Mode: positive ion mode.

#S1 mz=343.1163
343.1159/999 <C19H19O6+ precursor>|331.0735/22|330.0723/137|329.0880/15|328.0919/107|327.0842/24 <C18H15O6+ loss of CH4>|315.0676/19|315.0490/19|314.0742/89|313.0689/731 <C17H13O6+ loss of C2H6>|312.0610/137|286.0723/16|285.0724/93 <C16H13O5+ loss of C3H6O>|284.0664/144|269.0433/37|256.0717/24|199.0273/16|185.0627/16|181.0100/34|153.0160/25|136.0140/15
Interpretation: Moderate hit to 6-Demethoxytangeretin, COc1ccc(-c2cc(=O)c3c(OC)cc(OC)c(OC)c3o2)cc1; C19H18O6 as [M+H]+. The formula is firmer than the structure. Class: Phenylpropanoids and polyketides / Flavonoids. Elutes at 293 s.

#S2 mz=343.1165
343.1162/999 <C19H19O6+ precursor>|329.0963/11|328.0923/84|327.0862/90 <C18H15O6+ loss of CH4>|325.0701/10|315.0710/14|314.0709/32|313.0704/371 <C17H13O6+ loss of C2H6>|311.0887/45 <C18H15O5+ loss of CH4O>|311.0512/26|310.0806/54|309.0735/61 <C18H13O5+ loss of CH6O>|300.0923/16|299.0896/82 <C17H15O5+ loss of C2H4O>|298.0764/19|297.0743/109 <C17H13O5+ loss of C2H6O>|285.0735/97 <C16H13O5+ loss of C3H6O>|284.0655/11|282.0877/82|281.0786/53 <C17H13O4+ loss of C2H6O2>|267.0638/13 <C16H11O4+ loss of C3H8O2>|256.0757/13|253.0833/17 <C16H13O3+ loss of C3H6O3>|239.0659/9|199.0214/12 <C8H7O6+ loss of C11H12>|181.0129/20 <C8H5O5+ loss of C11H14O>|153.0167/29 <C7H5O4+ loss of C12H14O2>|133.0634/13 <C9H9O+>
Interpretation: [M+H]+, C19H18O6, COc1ccc(-c2cc(=O)c3c(OC)c(OC)c(OC)cc3o2)cc1, Scutellarein tetramethyl ether [level 2]. Class: Phenylpropanoids and polyketides > Flavonoids. Elutes at 315 s.

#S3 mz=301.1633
270.1371/121|269.1351/381 <C14H21O5+ loss of CH4O>|242.1490/131|241.1432/999 <C13H21O4+ loss of C2H4O2>|239.1954/32|227.1265/49 <C12H19O4+ loss of C3H6O2>|210.1144/64|209.1154/281 <C12H17O3+ loss of C3H8O3>|195.0989/163|191.1067/123 <C12H15O2+ loss of C3H10O4>|182.1241/179|182.1054/72|181.1213/876 <C11H17O2+ loss of C4H8O4>|177.0854/141|177.0048/32|167.1048/199 <C10H15O2+ loss of C5H10O4>|164.0735/102|163.0746/775 <C10H11O2+ loss of C5H14O4>|153.0895/72 <C9H13O2+ loss of C6H12O4>|136.0819/155|135.0805/682 <C9H11O+ loss of C6H14O5>|125.0669/48|121.0659/33|117.0712/83|115.0550/72 <C9H7+ loss of C6H18O6>|113.0603/92 <C6H9O2+ loss of C9H16O4>|109.0987/38|107.0844/597 <C8H11+ loss of C7H14O6>
Interpretation: C15H25O6+; most likely C15H24O6 as [M+H]+. No structure assigned. Elutes at 338 s.

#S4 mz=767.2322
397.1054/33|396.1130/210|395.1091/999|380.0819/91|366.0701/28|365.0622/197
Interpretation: Composition C40H40NaO14+; not identified further. Likely class: Flavonoids. Elutes at 342 s.

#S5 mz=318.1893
316.2444/22|301.1612/28|270.1367/142|269.1371/999 <C14H21O5+ loss of CH7NO>|255.1166/48|255.0819/22|242.1444/77|241.1425/628 <C13H21O4+ loss of C2H7NO2>|227.1264/102 <C12H19O4+ loss of C3H9NO2>|209.1166/209 <C12H17O3+ loss of C3H11NO3>|196.1100/26|195.0999/87|191.1055/51 <C12H15O2+ loss of C3H13NO4>|182.1263/48|181.1216/544 <C11H17O2+ loss of C4H11NO4>|168.1126/32|167.1059/107 <C10H15O2+ loss of C5H13NO4>|164.0782/40|163.0738/535 <C10H11O2+ loss of C5H17NO4>|153.0901/31|145.0641/36|139.1114/27|136.0790/35|135.0783/363|107.0841/177 <C8H11+>
Interpretation: C15H28NO6+; most likely C15H24O6 as [M+NH4]+. No structure assigned. Elutes at 346 s.

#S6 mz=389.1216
389.1215/999 <C20H21O8+ precursor>|379.1585/18|374.0927/77|373.0924/57 <C19H17O8+ loss of CH4>|360.0792/45|359.0746/470 <C18H15O8+ loss of C2H6>|356.0949/65|356.0582/17|345.0428/21|344.0487/38|343.0390/26|342.0697/64|341.0628/163 <C18H13O7+ loss of C2H8O>|340.0541/18|331.0801/19 <C17H15O7+ loss of C3H6O>|316.0569/64|303.0321/16|299.0935/16|255.0119/21|239.0725/21|215.0131/27|211.0180/17|198.0109/15|197.0050/45|194.9945/16|169.0167/32|163.0733/41 <C10H11O2+>|113.0278/32
Interpretation: Tentative: 5-Demethylnobiletin (C20H20O8, [M+H]+), COc1ccc(-c2cc(=O)c3c(O)c(OC)c(OC)c(OC)c3o2)cc1OC, or a close isomer. (Flavonoids). Elutes at 359 s.

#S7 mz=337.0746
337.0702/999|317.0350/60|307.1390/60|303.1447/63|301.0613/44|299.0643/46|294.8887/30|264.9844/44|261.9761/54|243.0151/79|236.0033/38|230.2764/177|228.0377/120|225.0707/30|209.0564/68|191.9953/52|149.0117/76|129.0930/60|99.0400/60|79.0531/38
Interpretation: Unknown. Elutes at 393 s.

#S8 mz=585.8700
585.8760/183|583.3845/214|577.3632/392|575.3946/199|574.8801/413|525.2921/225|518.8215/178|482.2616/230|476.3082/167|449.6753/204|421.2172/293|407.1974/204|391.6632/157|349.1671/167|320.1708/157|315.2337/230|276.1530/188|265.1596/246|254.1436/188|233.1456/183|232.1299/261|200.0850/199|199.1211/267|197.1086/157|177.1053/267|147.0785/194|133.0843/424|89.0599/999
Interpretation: Unknown. Elutes at 412 s.

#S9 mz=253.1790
208.1408/132|207.1377/999 <C13H19O2+ loss of C2H6O>|190.1270/50|189.1230/220|171.1139/295|161.1322/121 <C12H17+ loss of C3H8O3>|161.0945/114|148.1192/61|147.1152/392 <C11H15+ loss of C4H10O3>|145.0995/77|143.0788/55|139.0725/60|129.0693/69 <C10H9+ loss of C5H16O3>|127.0740/51 <C7H11O2+ loss of C8H14O>|123.0814/52 <C8H11O+ loss of C7H14O2>|121.1033/55|119.0857/156 <C9H11+ loss of C6H14O3>|107.0843/106 <C8H11+ loss of C7H14O3>|105.0683/65 <C8H9+ loss of C7H16O3>|105.0448/56|95.0890/69|94.0702/52|93.0678/428|91.0532/175 <C7H7+ loss of C8H18O3>|83.0847/56 <C6H11+ loss of C9H14O3>|83.0516/64|81.0701/190 <C6H9+ loss of C9H16O3>|79.0547/196 <C6H7+ loss of C9H18O3>
Interpretation: Composition C15H25O3+; not identified further. Elutes at 425 s.

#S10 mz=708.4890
708.4917/999 <C36H70NO12+ precursor>|692.4568/87 <C35H66NO12+ loss of CH4>|691.4650/219 <C36H67O12+ loss of NH3>|685.4307/21|579.3569/23|579.3345/21 <C28H51O12+ loss of C8H19N>|507.2985/25|435.2301/31|290.1116/30|283.1748/21 <C12H27O7+>|278.2178/40|277.2190/136|259.2036/27 <C18H27O+>|234.1868/35|233.1870/168 <C16H25O+>|221.1337/20 <C17H17+>|209.1184/26|177.1106/84 <C8H17O4+>|166.0960/30|165.0895/57 <C10H13O2+>|149.0965/26 <C10H13O+>|148.0823/27|147.0795/39 <C10H11O+>|133.0846/143 <C6H13O3+>|131.0676/26|121.0647/71 <C8H9O+>|89.0595/104 <C4H9O2+>|87.0431/39 <C4H7O2+>
Interpretation: Composition C36H70NO12+; not identified further. Elutes at 483 s.

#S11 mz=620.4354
620.4350/999 <C32H62NO10+ precursor>|618.3558/13|605.4160/10|604.4066/90 <C31H58NO10+ loss of CH4>|603.4103/259 <C32H59O10+ loss of NH3>|585.3846/11|491.2785/30 <C24H43O10+ loss of C8H19N>|321.2427/33 <C20H33O3+>|283.1734/9|278.2188/31|277.2153/63 <C18H29O2+>|255.1603/8|243.1198/9|234.1954/13|233.1883/72 <C16H25O+>|231.1693/11|221.1399/17|209.1138/27|199.0954/10|177.1098/36 <C8H17O4+>|175.0955/17 <C8H15O4+>|165.0901/18 <C10H13O2+>|149.1308/11 <C11H17+>|147.0809/20 <C10H11O+>|133.0833/65|121.0650/25 <C8H9O+>|89.0587/51 <C4H9O2+>|87.0435/19 <C4H7O2+>
Interpretation: Composition C32H62NO10+; not identified further. Likely class: Benzene and substituted derivatives. Elutes at 485 s.

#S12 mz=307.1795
307.1794/999 <C20H23N2O+ precursor>|162.1342/55|161.1318/434 <C12H17+ (piece *CCc1ccc(C(C)(C)C)cc1)>|148.0575/9|147.0546/92 <C8H7N2O+ (piece *Oc1ncnc2ccccc12)>|146.1079/32|131.0854/14 <C10H11+ loss of C10H12N2O>
Interpretation: [M+H]+ of Fenazaquin (C20H22N2O); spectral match. CC(C)(C)c1ccc(CCOc2ncnc3ccccc23)cc1. (Organoheterocyclic compounds > Diazanaphthalenes). Elutes at 494 s.

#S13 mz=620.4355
620.4371/999 <C32H62NO10+ precursor>|605.4300/31|605.2928/15|605.2457/40|604.4135/167|603.4118/295 <C32H59O10+ loss of NH3>|573.2111/30|545.2161/19|517.2198/13|491.2764/13|322.2428/15|321.2491/22|309.1962/20|287.1481/17 <C14H23O6+>|278.2198/20|277.2145/71 <C18H29O2+>|234.1926/36|233.1908/58 <C16H25O+>|221.1389/13 <C10H21O5+>|209.1182/15 <C12H17O3+>|199.0899/22|177.1136/30|165.0900/43 <C10H13O2+>|147.0774/17|133.0872/80|122.0687/15|121.0631/40 <C8H9O+>|89.0594/87 <C4H9O2+>
Interpretation: Composition C32H62NO10+; not identified further. Likely class: Benzene and substituted derivatives. Elutes at 518 s.

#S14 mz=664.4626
664.4635/999 <C34H66NO11+ precursor>|649.4374/39|648.4414/101|647.4391/223 <C34H63O11+ loss of NH3>|603.4066/13 <C32H59O10+ loss of C2H7NO>|536.3168/16|535.3154/40|495.2648/21|321.2461/20|283.1844/16|278.2142/22|277.2156/137 <C18H29O2+>|260.2098/13|233.1871/155 <C16H25O+>|217.1721/18|209.1158/15 <C12H17O3+>|177.1136/46|167.1039/19|165.0898/31 <C10H13O2+>|163.1226/19|149.0953/28 <C10H13O+>|135.0807/15 <C9H11O+>|134.0890/23|133.0863/107 <C6H13O3+>|133.0640/15 <C9H9O+>|121.0654/45 <C8H9O+>|89.0587/101 <C4H9O2+>|87.0444/30 <C4H7O2+>
Interpretation: Composition C34H66NO11+; not identified further. Likely class: Benzene and substituted derivatives. Elutes at 615 s.

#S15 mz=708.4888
708.4879/999 <C36H70NO12+ precursor>|706.4590/14|694.4688/15 <C35H68NO12+ loss of CH2>|693.4709/41|692.4589/82 <C35H66NO12+ loss of CH4>|691.4643/169 <C36H67O12+ loss of NH3>|391.1854/16|353.2152/15 <C16H33O8+>|287.1490/13 <C14H23O6+>|283.1750/13 <C12H27O7+>|278.2181/23|277.2130/147 <C18H29O2+>|265.1632/29 <C12H25O6+>|234.1918/42|233.1866/114|221.1336/23 <C17H17+>|219.1192/18|177.1090/71|165.0894/52 <C10H13O2+>|159.1110/12|155.0703/15 <C8H11O3+>|149.0927/22|147.0806/57 <C10H11O+>|135.0874/14|133.0857/84 <C6H13O3+>|121.0639/36 <C8H9O+>|89.0602/118 <C4H9O2+>|87.0450/30 <C4H7O2+>
Interpretation: Composition C36H70NO12+; not identified further. Elutes at 615 s.

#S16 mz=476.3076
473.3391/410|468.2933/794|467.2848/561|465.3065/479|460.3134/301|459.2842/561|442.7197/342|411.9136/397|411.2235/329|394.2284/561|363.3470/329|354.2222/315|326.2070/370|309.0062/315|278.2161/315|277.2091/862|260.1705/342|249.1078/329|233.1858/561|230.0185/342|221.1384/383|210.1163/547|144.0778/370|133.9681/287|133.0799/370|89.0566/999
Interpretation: No confident match or formula. Elutes at 634 s.

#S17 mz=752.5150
752.5126/999 <C38H74NO13+ precursor>|744.0097/13|737.4846/19|736.4922/66|735.4863/126 <C38H71O13+ loss of NH3>|685.3717/15|682.4077/12|501.3521/15|435.2069/15 <C16H35O13+>|397.2603/17|353.2113/13 <C23H29O3+>|310.2102/14|298.0911/12 <C13H16NO7+>|277.2167/95 <C18H29O2+>|260.2079/13|253.1397/12|233.1896/118 <C16H25O+>|191.1084/18|178.1131/13|177.1144/42|175.0957/19 <C8H15O4+>|165.0872/20|149.0941/12 <C10H13O+>|147.0774/21|133.0868/111 <C6H13O3+>|121.0615/38|91.0529/17 <C7H7+>|89.0566/39
Interpretation: Composition C38H74NO13+; not identified further. Elutes at 655 s.

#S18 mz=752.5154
752.5138/999 <C38H74NO13+ precursor>|737.4904/17|736.4813/59 <C37H70NO13+ loss of CH4>|735.4903/149 <C38H71O13+ loss of NH3>|685.3869/38|589.4865/39|507.2814/16 <C24H43O11+>|371.2288/18|353.2151/19 <C16H33O8+>|321.2431/28 <C20H33O3+>|312.0515/15|278.2193/40|277.2131/138 <C18H29O2+>|260.2146/28|259.2090/17|246.1123/19 <C14H16NO3+>|233.1876/183 <C16H25O+>|221.1352/18|188.0661/18|177.1102/38 <C8H17O4+>|165.0917/17 <C10H13O2+>|148.9943/15|147.0800/53 <C10H11O+>|133.0855/156 <C6H13O3+>|131.0674/18|121.0682/27|89.0594/84 <C4H9O2+>|87.0447/33 <C4H7O2+>
Interpretation: Composition C38H74NO13+; not identified further. Elutes at 686 s.

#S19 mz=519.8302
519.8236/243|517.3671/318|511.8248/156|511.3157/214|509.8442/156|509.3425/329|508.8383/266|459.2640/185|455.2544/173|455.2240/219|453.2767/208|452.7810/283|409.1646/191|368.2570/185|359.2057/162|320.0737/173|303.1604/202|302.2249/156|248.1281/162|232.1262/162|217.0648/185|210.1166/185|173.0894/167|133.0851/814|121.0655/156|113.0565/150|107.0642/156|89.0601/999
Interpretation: No confident match or formula. Elutes at 702 s.

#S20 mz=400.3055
385.2739/29|384.2764/56 <C21H38NO5+ loss of CH4>|384.2450/26|384.2054/34|383.2795/520 <C22H39O5+ loss of NH3>|381.6696/25|285.8170/28|274.1687/24|272.1628/70|271.1541/999 <C14H23O5+ loss of C8H19N>|266.8271/21|261.1159/30|253.1423/29|233.1933/35|221.1396/26|209.1198/30|183.0907/26|178.1204/25|177.1107/43|166.0947/26|165.0906/166 <C10H13O2+>|135.0706/21|133.0856/75|122.0690/82|121.0647/221 <C8H9O+>|95.0436/30|91.0524/21|89.0546/45
Interpretation: Composition C22H42NO5+; not identified further. Likely class: Benzene and substituted derivatives. Elutes at 707 s.

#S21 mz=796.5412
796.5392/999 <C40H78NO14+ precursor>|794.5161/21|781.5093/14|780.5184/47|779.5121/112 <C40H75O14+ loss of NH3>|713.4632/16 <C35H69O14+ loss of C5H9N>|669.4307/13|626.3867/44|625.3954/65|551.2953/12|321.2461/14|278.2191/15|277.2138/128 <C18H29O2+>|247.2051/13 <C17H27O+>|237.1463/12 <C14H21O3+>|233.1892/165 <C16H25O+>|221.1341/20|191.1044/21 <C12H15O2+>|179.1118/12|177.1119/56 <C8H17O4+>|167.1109/20|165.0917/35 <C10H13O2+>|149.0915/14|147.0822/17|134.0941/13|133.0852/59 <C6H13O3+>|121.0654/41 <C8H9O+>|89.0594/69 <C4H9O2+>
Interpretation: Composition C40H78NO14+; not identified further. Elutes at 791 s.

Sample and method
Source: Citrus sinensis
MS platform: maXis 4G
Sample metadata: extract: ethanol (100%); material: leaf
Data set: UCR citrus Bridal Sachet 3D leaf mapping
Tags: citrus, orange, HLB, greening, leaf
Accession: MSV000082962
